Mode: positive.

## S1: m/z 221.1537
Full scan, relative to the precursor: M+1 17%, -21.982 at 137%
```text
57.0702(100%) = C4H9+
137.0968(93%) = C9H13O+ (loss of C5H8O)
109.1018(90%) = C8H13+
111.0810(85%) = C7H11O+
193.1595(82%) = C13H21O+ (loss of CO)
119.0861(59%) = C9H11+
165.0916(58%) = C10H13O2+ (loss of C4H8)
81.0703(56%) = C6H9+
121.0652(54%) = C8H9O+
83.0859(53%) = C6H11+
175.1487(48%) = C13H19+ (loss of CH2O2)
67.0545(44%) = C5H7+
153.0916(43%) = C9H13O2+ (loss of C5H8)
91.0545(40%) = C7H7+
133.1017(40%) = C10H13+ (loss of C4H8O2)
69.0701(38%) = C5H9+
123.0809(36%) = C8H11O+ (loss of C6H10O)
105.0702(34%) = C8H9+
93.0703(34%) = C7H9+
55.0545(33%) = C4H7+
95.0860(33%) = C7H11+
107.0859(30%) = C8H11+
135.0808(28%) = C9H11O+ (loss of C5H10O)
109.0654(23%) = C7H9O+
221.1545(22%) = C14H21O2+ precursor
83.0495(19%) = C5H7O+
121.1015(19%) = C9H13+
151.1123(19%) = C10H15O+ (loss of C4H6O)
161.0965(17%) = C11H13O+ (loss of C3H8O)
135.1178(16%) = C10H15+ (loss of C4H6O2)
79.0546(15%) = C6H7+
123.1176(15%) = C9H15+ (loss of C5H6O2)
91.0575(15%)
145.1018(14%) = C11H13+ (loss of C3H8O2)
138.8276(14%)
59.0494(13%) = C3H7O+
```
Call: The ion is C14H21O2+. Estimated probability 1.00. Retention time: 337 s. Energy setting: 35.

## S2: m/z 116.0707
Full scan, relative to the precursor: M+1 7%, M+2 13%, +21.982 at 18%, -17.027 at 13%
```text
70.0654(100%) = C4H8N+ (loss of CH2O2)
88.0760(79%) = C4H10NO+ (loss of CO)
56.0497(29%) = C3H6N+ (loss of C2H4O2)
71.0495(27%) = C4H7O+ (loss of CH3NO)
62.9574(21%)
```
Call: The ion is C5H10NO2+. Estimated probability 0.99. Retention time: 337 s. Energy setting: 35.

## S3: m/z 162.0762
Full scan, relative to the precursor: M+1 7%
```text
73.0289(100%) = C3H5O2+ (loss of C3H7NO2)
116.0712(23%) = C5H10NO2+ (loss of CH2O2)
70.0656(12%) = C4H8N+ (loss of C2H4O4)
162.0765(3%) = C6H12NO4+ precursor
144.0659(1%)
72.0447(1%)
```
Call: The ion is C6H12NO4+. Estimated probability 0.99. Retention time: 338 s. Energy setting: 35.

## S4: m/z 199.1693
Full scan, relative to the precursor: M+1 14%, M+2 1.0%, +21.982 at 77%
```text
69.0703(100%) = C5H9+
111.1174(34%) = C8H15+ (loss of C4H8O2)
55.0546(19%) = C4H7+
74.0968(9%)
83.0858(6%) = C6H11+
57.0701(5%) = C4H9+
104.9484(5%)
67.0545(5%) = C5H7+
184.9696(3%)
174.9855(3%)
168.9747(3%)
106.9643(3%)
100.0761(3%)
71.0495(2%)
93.0703(2%)
71.0858(2%)
88.9531(2%)
84.9601(2%)
81.0702(2%)
50.0667(2%)
58.9429(2%)
199.1707(2%) = C12H23O2+ precursor
84.0624(2%)
```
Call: The ion is C12H23O2+. Estimated probability 1.00. Retention time: 338 s. Energy setting: 35.

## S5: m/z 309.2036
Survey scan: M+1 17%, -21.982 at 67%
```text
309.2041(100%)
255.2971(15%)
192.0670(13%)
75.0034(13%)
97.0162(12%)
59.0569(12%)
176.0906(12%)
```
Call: Unassigned. Retention time: 339 s. Energy setting: 35.

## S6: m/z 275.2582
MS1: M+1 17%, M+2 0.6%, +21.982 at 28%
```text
59.0496(100%) = C3H7O+
57.0703(45%) = C4H9+
71.0860(42%) = C5H11+
85.1017(37%) = C6H13+
117.0916(5%) = C6H13O2+
69.0701(3%)
57.0339(2%)
99.1170(2%)
55.0546(1%)
135.1021(1%)
83.0859(1%)
97.1016(1%)
131.8762(1%)
```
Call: Likely formula C16H34O3 ([M+H]+, ion C16H35O3+). Estimated probability 0.99. Retention time: 340 s. Energy setting: 35.
Possible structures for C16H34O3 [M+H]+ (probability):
  11% 1-(1-decoxypropan-2-yloxy)propan-2-ol, CCCCCCCCCCOCC(C)OCC(C)O
  8% CC(C)CCCC(C)CCOCC(C)OCC(C)O (in silico)
  81% something else

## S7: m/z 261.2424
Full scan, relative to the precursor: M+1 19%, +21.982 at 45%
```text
59.0495(100%) = C3H7O+
103.0759(34%) = C5H11O2+
57.0703(32%) = C4H9+
71.0860(27%) = C5H11+
85.1017(20%) = C6H13+
211.0793(3%)
158.0806(2%)
120.0812(2%)
75.0530(2%)
```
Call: Likely formula C15H32O3 ([M+H]+, ion C15H33O3+). Likely class: Organooxygen compounds. Estimated probability 0.97. Retention time: 340 s. Energy setting: 35.
Possible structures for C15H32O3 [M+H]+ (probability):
  45% 1-[2-(2-methoxyethoxy)ethoxy]decane, CCCCCCCCCCOCCOCCOC
  55% something else

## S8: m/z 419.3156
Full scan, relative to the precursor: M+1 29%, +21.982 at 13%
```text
149.0240(100%) = C8H5O3+
71.0860(63%) = C5H11+
85.1017(30%) = C6H13+
57.0703(23%) = C4H9+
123.1402(3%)
273.3398(3%)
269.9862(3%)
161.0865(3%)
167.8497(3%)
```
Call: Formula C26H42O4 ([M+H]+), rings plus double bonds: 6. No structure assigned. Retention time: 340 s. Energy setting: 35.

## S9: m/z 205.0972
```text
146.0606(100%) = C9H8NO+ (loss of C2H5NO)
131.0857(96%) = C10H11+ (loss of CH2N2O2)
188.0713(76%) = C11H10NO2+ (loss of NH3)
121.1018(70%) = C9H13+ (loss of C2N2O2)
190.9970(57%)
91.0546(50%) = C7H7+
118.0656(46%) = C8H8N+ (loss of C3H5NO2)
107.0859(45%) = C8H11+ (loss of C3H2N2O2)
81.0701(44%) = C6H9+
93.0703(44%) = C7H9+
176.9812(42%)
149.0238(41%)
95.0861(40%) = C7H11+
149.1332(32%)
110.0561(31%)
143.0730(30%) = C10H9N+•
114.9719(30%)
160.9866(30%)
88.9599(27%)
```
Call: Likely formula C11H12N2O2 ([M+H]+, ion C11H13N2O2+). Estimated probability 0.91. Retention time: 340 s. Energy setting: 35.
Possible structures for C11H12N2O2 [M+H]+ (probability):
  23% Tryptophan, NC(Cc1c[nH]c2ccccc12)C(=O)O
  77% something else

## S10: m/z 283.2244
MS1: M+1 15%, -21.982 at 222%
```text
283.2256(100%) = C15H32NaO3+ precursor
55.0546(10%) = C4H7+
57.0702(9%) = C4H9+
81.0704(9%) = C6H9+
67.0547(7%) = C5H7+
97.1016(6%) = C7H13+
69.0702(6%) = C5H9+
95.0859(6%) = C7H11+
125.0843(6%)
80.9481(5%)
183.1600(5%)
173.2229(5%)
71.0858(5%) = C5H11+
108.1487(5%)
54.0567(5%)
```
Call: Likely formula C15H32O3 ([M+Na]+, ion C15H32NaO3+). Likely class: Organooxygen compounds. This ion alone may not settle the call. Estimated probability 0.90. Retention time: 341 s. Energy setting: 35.

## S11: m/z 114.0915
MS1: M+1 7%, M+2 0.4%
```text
114.0920(100%) = C6H12NO+ precursor
79.0547(15%) = C6H7+ (loss of H2O + NH3)
69.0704(12%) = C5H9+ (loss of CH3NO)
96.0813(8%) = C6H10N+ (loss of H2O)
55.0546(6%) = C4H7+ (loss of C2H5NO)
67.0548(3%) = C5H7+ (loss of CH5NO)
97.0655(3%) = C6H9O+ (loss of NH3)
68.0500(2%) = C4H6N+ (loss of C2H6O)
55.0182(2%) = C3H3O+ (loss of C3H9N)
95.0498(2%)
72.0813(2%) = C4H10N+ (loss of C2H2O)
68.0220(1%)
73.0290(1%)
71.0497(1%) = C4H7O+ (loss of C2H5N)
```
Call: The ion is C6H12NO+. Estimated probability 1.00. Retention time: 342 s. Energy setting: 35.

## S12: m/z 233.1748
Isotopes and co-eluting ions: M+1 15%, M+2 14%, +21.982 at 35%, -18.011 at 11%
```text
57.0339(100%) = C3H5O+
59.0496(34%) = C3H7O+
72.0446(15%)
141.0663(15%)
81.0703(11%) = C6H9+
88.0400(6%)
151.8323(5%)
133.9914(5%)
173.8606(4%)
57.0700(4%) = C4H9+
```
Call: The ion is C12H25O4+. Estimated probability 0.92. Retention time: 342 s. Energy setting: 35.

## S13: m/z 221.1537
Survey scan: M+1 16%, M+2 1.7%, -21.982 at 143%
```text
57.0703(100%) = C4H9+
109.1017(77%) = C8H13+
193.1593(72%) = C13H21O+ (loss of CO)
137.0968(67%) = C9H13O+ (loss of C5H8O)
111.0810(64%) = C7H11O+
81.0704(52%) = C6H9+
67.0546(50%) = C5H7+
107.0861(48%) = C8H11+
221.1547(46%) = C14H21O2+ precursor
153.0917(44%) = C9H13O2+ (loss of C5H8)
119.0861(44%) = C9H11+
83.0859(43%) = C6H11+
55.0544(43%) = C4H7+
121.0651(39%) = C8H9O+
175.1488(37%) = C13H19+ (loss of CH2O2)
165.0916(35%) = C10H13O2+ (loss of C4H8)
69.0702(35%) = C5H9+
133.1016(34%) = C10H13+ (loss of C4H8O2)
93.0702(26%) = C7H9+
91.0546(24%) = C7H7+
79.0545(22%) = C6H7+
95.0859(19%) = C7H11+
123.0809(17%) = C8H11O+ (loss of C6H10O)
109.0654(16%) = C7H9O+
105.0701(16%) = C8H9+
161.0964(15%) = C11H13O+ (loss of C3H8O)
151.1121(15%) = C10H15O+ (loss of C4H6O)
121.1014(14%) = C9H13+
138.0676(12%) = C8H10O2+•
137.0602(12%) = C8H9O2+ (loss of C6H12)
69.0338(12%) = C4H5O+
59.0495(12%) = C3H7O+
151.0755(10%) = C9H11O2+ (loss of C5H10)
84.9600(10%)
50.0775(10%)
105.8973(9%)
```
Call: The ion is C14H21O2+. Estimated probability 1.00. Retention time: 342 s. Energy setting: 35.

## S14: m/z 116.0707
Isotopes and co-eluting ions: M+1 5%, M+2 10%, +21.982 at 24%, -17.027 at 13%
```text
88.0760(100%) = C4H10NO+ (loss of CO)
70.0654(78%) = C4H8N+ (loss of CH2O2)
116.0710(71%) = C5H10NO2+ precursor
69.0702(35%)
73.0289(28%) = C3H5O2+ (loss of C2H5N)
71.0495(28%) = C4H7O+ (loss of CH3NO)
```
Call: The ion is C5H10NO2+. Estimated probability 1.00. Retention time: 343 s. Energy setting: 35.

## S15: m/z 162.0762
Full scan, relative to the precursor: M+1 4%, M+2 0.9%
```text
73.0289(100%) = C3H5O2+ (loss of C3H7NO2)
116.0712(25%) = C5H10NO2+ (loss of CH2O2)
70.0656(12%) = C4H8N+ (loss of C2H4O4)
162.0768(4%) = C6H12NO4+ precursor
144.0659(2%)
72.0446(1%)
```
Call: The ion is C6H12NO4+. Estimated probability 0.99. Retention time: 343 s. Energy setting: 35.

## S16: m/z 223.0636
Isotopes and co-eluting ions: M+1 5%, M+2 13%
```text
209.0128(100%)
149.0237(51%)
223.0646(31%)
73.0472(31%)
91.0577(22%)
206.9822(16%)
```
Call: No confident match or formula. Retention time: 344 s. Energy setting: 35.

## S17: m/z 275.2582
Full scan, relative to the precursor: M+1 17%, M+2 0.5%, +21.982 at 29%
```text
59.0495(100%) = C3H7O+
57.0703(45%) = C4H9+
71.0860(39%) = C5H11+
85.1017(35%) = C6H13+
117.0917(5%) = C6H13O2+
69.0701(3%)
57.0337(2%)
120.0814(2%)
83.0860(2%)
135.1023(2%)
55.0545(1%)
104.1216(1%)
99.1174(1%)
```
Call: Likely formula C16H34O3 ([M+H]+, ion C16H35O3+). Estimated probability 0.99. Retention time: 345 s. Energy setting: 35.
Possible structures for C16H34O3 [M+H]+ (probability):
  11% 1-(1-decoxypropan-2-yloxy)propan-2-ol, CCCCCCCCCCOCC(C)OCC(C)O
  8% CC(C)CCCC(C)CCOCC(C)OCC(C)O (in silico)
  81% something else

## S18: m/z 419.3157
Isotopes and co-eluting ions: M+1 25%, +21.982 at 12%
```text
149.0239(100%) = C8H5O3+
71.0860(58%) = C5H11+
85.1016(34%) = C6H13+
57.0703(30%) = C4H9+
398.3207(3%)
380.3302(3%)
64.0800(3%)
234.1623(3%)
214.9284(3%)
187.2345(3%)
```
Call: C26H43O4+ fits the precursor and fragments; [M+H]+ of C26H42O4. Structure not assigned. Retention time: 345 s. Energy setting: 35.

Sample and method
Organism or sample type: Vibrio cholerae
Mass spectrometer: Thermo Fusion Orbitrap
This injection: material: bacterial cells; method: rp pos; strain: N16961 background
Title: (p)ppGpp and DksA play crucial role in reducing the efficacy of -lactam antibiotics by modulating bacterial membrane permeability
